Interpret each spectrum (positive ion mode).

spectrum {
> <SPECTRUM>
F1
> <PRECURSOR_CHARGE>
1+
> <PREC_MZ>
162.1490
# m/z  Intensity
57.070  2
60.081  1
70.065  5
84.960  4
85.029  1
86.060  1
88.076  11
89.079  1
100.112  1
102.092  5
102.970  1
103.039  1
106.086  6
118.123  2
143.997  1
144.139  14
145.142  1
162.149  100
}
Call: Ion C8H20NO2+, likely [M+H]+ of C8H19NO2; structure open. Estimated probability 0.84. Elutes at 0.9 min.
Structure candidates for C8H19NO2 [M+H]+, most likely first: 2-[butyl(2-hydroxyethyl)amino]ethanol, CCCCN(CCO)CCO: 43% | other: 57%
Peak assignments: m/z 57.070 C4H9+ | m/z 60.081 C3H10N+ | m/z 70.065 C4H8N+ loss of C4H12O2 | m/z 86.060 C4H8NO+ loss of C4H12O | m/z 88.076 C4H10NO+ loss of C4H10O | m/z 100.112 C6H14N+ loss of C2H6O2 | m/z 102.092 C5H12NO+ loss of C3H8O | m/z 106.086 C4H12NO2+ loss of C4H8 | m/z 118.123 C6H16NO+ loss of C2H4O | m/z 144.139 C8H18NO+ loss of H2O | m/z 162.149 C8H20NO2+ (precursor)

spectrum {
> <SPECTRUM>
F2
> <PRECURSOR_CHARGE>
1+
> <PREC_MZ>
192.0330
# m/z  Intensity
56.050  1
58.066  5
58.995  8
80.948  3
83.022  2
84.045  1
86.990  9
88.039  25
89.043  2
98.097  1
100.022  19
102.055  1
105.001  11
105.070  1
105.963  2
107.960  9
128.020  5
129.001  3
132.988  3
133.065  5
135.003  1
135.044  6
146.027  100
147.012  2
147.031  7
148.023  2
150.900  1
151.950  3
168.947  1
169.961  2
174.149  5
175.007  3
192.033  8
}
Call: Ion C6H10NO4S+, likely [M+H]+ of C6H9NO4S; structure open. Estimated probability 0.99. Elutes at 0.7 min.
Structure candidates for C6H9NO4S [M+H]+, most likely first: 2-methyl-1,3-thiazolidine-2,4-dicarboxylic acid, CC1(C(=O)O)NC(C(=O)O)CS1: 49% | 2-(carboxymethyl)-1,3-thiazolidine-4-carboxylic acid, O=C(O)CC1NC(C(=O)O)CS1: 10% | 2-methyl-1,3-thiazolidine-2,5-dicarboxylic acid, CC1(C(=O)O)NCC(C(=O)O)S1: 5% | thiomorpholine-2,5-dicarboxylic acid, O=C(O)C1CSC(C(=O)O)CN1: 5% | other: 31%
Peak assignments: m/z 58.066 C3H8N+ | m/z 58.995 C2H3S+ | m/z 86.990 C3H3OS+ | m/z 88.039 C3H6NO2+ | m/z 100.022 C4H6NS+ loss of C2H4O4 | m/z 105.001 C3H5O2S+ loss of C3H5NO2 | m/z 146.027 C5H8NO2S+ loss of CH2O2 | m/z 192.033 C6H10NO4S+ (precursor)

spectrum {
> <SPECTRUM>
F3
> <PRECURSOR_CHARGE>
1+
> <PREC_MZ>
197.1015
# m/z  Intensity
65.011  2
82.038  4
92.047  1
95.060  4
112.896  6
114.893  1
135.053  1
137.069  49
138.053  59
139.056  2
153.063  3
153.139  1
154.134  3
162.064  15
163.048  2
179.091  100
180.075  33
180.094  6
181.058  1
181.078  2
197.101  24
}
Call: Putatively Arginine (C6H14N4O2, [M+Na]+): N=C(N)NCCCC(N)C(=O)O. Elutes at 0.6 min.
Peak assignments: m/z 135.053 C5H8N2NaO+ loss of CH6N2O | m/z 137.069 C5H10N2NaO+ loss of CH4N2O | m/z 138.053 C5H9NNaO2+ loss of CH5N3 | m/z 179.091 C6H12N4NaO+ loss of H2O | m/z 180.075 C6H11N3NaO2+ loss of NH3 | m/z 197.101 C6H14N4NaO2+ (precursor)

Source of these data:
Organism: Rattus norvegicus
Acquired on: Q Exactive
Run details: sex: female
Project: Nicotine Feeding Response Metabolomics
